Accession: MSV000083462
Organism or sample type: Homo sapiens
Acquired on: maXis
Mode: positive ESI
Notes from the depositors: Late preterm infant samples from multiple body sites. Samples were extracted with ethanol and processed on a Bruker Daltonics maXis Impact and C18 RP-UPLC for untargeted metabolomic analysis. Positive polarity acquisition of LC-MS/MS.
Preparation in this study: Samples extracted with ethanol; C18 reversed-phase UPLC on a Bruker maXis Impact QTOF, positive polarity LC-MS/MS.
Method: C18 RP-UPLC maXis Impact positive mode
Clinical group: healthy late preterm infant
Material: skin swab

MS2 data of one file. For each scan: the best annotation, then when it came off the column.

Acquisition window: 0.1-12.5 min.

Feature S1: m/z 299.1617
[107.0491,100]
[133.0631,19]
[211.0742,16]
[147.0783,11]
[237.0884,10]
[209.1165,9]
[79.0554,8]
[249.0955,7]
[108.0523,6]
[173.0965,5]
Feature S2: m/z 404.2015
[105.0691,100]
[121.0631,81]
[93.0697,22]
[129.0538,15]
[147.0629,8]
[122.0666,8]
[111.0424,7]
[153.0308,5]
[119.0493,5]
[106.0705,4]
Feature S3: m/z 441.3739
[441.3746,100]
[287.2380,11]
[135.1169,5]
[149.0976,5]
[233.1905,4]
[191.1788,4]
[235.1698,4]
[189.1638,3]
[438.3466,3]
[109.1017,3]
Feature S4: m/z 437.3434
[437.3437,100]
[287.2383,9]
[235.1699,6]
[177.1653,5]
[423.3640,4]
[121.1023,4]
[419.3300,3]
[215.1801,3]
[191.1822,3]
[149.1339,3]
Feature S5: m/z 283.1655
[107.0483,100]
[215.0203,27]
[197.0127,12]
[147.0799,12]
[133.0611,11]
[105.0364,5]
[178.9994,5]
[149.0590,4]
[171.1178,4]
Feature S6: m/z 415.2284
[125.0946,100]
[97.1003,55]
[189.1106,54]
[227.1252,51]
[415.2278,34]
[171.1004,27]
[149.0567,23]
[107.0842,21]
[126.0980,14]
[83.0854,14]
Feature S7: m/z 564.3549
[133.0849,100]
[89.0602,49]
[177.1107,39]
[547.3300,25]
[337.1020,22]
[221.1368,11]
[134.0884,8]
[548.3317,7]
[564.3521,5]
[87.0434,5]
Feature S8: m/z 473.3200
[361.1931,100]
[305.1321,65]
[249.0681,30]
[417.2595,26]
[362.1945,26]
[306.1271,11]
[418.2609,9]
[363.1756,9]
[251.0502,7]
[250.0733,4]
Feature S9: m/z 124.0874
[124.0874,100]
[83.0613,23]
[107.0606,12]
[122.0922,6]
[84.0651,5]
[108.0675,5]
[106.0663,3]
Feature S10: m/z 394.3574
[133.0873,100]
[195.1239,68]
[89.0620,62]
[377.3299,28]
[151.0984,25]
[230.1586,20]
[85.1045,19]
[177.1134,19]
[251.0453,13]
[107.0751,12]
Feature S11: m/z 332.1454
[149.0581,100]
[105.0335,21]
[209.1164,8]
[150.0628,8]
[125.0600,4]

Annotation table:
S1 (299.1617): The ion is C19H23O3+. Class: Diarylheptanoids. Retention 3.63 min.
S2 (404.2015): Likely formula C22H26O6 ([M+NH4]+, ion C22H30NO6+). Retention 5.32 min.
Possible structures for C22H26O6 [M+NH4]+ (probability): 0.47 Cc1ccc(C2OC3COC(c4ccc(C)cc4)OC3C(C(O)CO)O2)cc1 | 0.09 Cc1ccc(C2OCC(C(O)C(O)C3COC(c4ccc(C)cc4)O3)O2)cc1 | 0.04 Cc1ccccc1C1OC2COC(c3ccccc3C)OC2C(C(O)CO)O1 | 0.03 Cc1ccc(C2OCC(C3OC(c4ccc(C)cc4)OC3C(O)CO)O2)cc1 | 0.37 something else
S3 (441.3739): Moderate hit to 11-oxo-alpha-amyrin, CC1CCC2(C)CCC3(C)C(=CC(=O)C4C5(C)CCC(O)C(C)(C)C5CCC43C)C2C1C; C30H48O2 as [M+H]+. The formula is firmer than the structure. Class: Lipids and lipid-like molecules > Prenol lipids. Retention 8.91 min.
S4 (437.3434): The ion is C30H45O2+. Class: Prenol lipids. Retention 8.89 min.
Possible structures for C30H44O2 [M+H]+ (probability): 0.07 CC1CCC2(C)CCC3(C)C(=CC(=O)C4C5(C)C=CC(=O)C(C)(C)C5CCC43C)C2C1C (in silico) | 0.04 CC1(C)CCC2(C)CCC3(C)C(=CC(=O)C4C5(C)C=CC(=O)C(C)(C)C5CCC43C)C2C1 (in silico) | 0.89 something else
S5 (283.1655): The ion is C19H23O2+. Retention 4.10 min.
Possible structures for C19H24O3 [M+H-H2O]+ (probability): 0.10 Centrolobol, Oc1ccc(CCCCC(O)CCc2ccc(O)cc2)cc1 | 0.90 something else
S6 (415.2284): The ion is C21H35O8+. Retention 4.87 min.
S7 (564.3549): Assigned ions: 547.3300 C24H51O13+, 177.1107 C8H17O4+, 133.0849 C6H13O3+, 89.0602 C4H9O2+. [M+NH4]+ of C24H50O13. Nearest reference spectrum dodecaethylene glycol, OCCOCCOCCOCCOCCOCCOCCOCCOCCOCCOCCOCCO; the fit is partial, so an isomer is as likely. Class: Organooxygen compounds. Retention 3.32 min.
S8 (473.3200): Peaks explained: 417.2595 C25H38O3P+, 361.1931 C21H30O3P+, 305.1321 C17H22O3P+. Likely formula C29H45O3P ([M+H]+, ion C29H46O3P+). Class: Benzene and substituted derivatives. Retention 9.27 min.
Possible structures for C29H45O3P [M+H]+ (probability): 0.25 CC(C)(C)c1ccc(OP(C)(=O)Oc2ccc(C(C)(C)C)cc2C(C)(C)C)c(C(C)(C)C)c1 | 0.14 bis(2,4-ditert-butylphenyl) methyl phosphite, COP(Oc1ccc(C(C)(C)C)cc1C(C)(C)C)Oc1ccc(C(C)(C)C)cc1C(C)(C)C | 0.11 Cc1cc(C(C)(C)C)c(OP(O)Oc2ccc(C(C)(C)C)cc2C(C)(C)C)c(C(C)(C)C)c1 | 0.50 something else
S9 (124.0874): The ion is C6H10N3+. Retention 12.18 min.
S10 (394.3574): Fragments: 377.3299 C21H45O5+, 195.1239 C8H19O5+. Likely formula C21H44O5 ([M+NH4]+, ion C21H48NO5+). Class: Organooxygen compounds. Retention 7.53 min.
Possible structures for C21H44O5 [M+NH4]+ (probability): 0.13 2-[2-[2-(2-tridecoxyethoxy)ethoxy]ethoxy]ethanol, CCCCCCCCCCCCCOCCOCCOCCOCCO | 0.06 2-[2-[2-(2-tridecan-7-yloxyethoxy)ethoxy]ethoxy]ethanol, CCCCCCC(CCCCCC)OCCOCCOCCOCCO | 0.04 CCCCCCCCCCCC(C)OCCOCCOCCOCCO (in silico) | 0.77 something else
S11 (332.1454): [M+NH4]+ of C18H18O5: Diethylene glycol dibenzoate, O=C(OCCOCCOC(=O)c1ccccc1)c1ccccc1. Class: Benzene and substituted derivatives. Retention 4.32 min.
Possible structures for C18H18O5 [M+NH4]+ (probability): 0.96 Diethylene glycol dibenzoate, O=C(OCCOCCOC(=O)c1ccccc1)c1ccccc1 | 0.04 something else
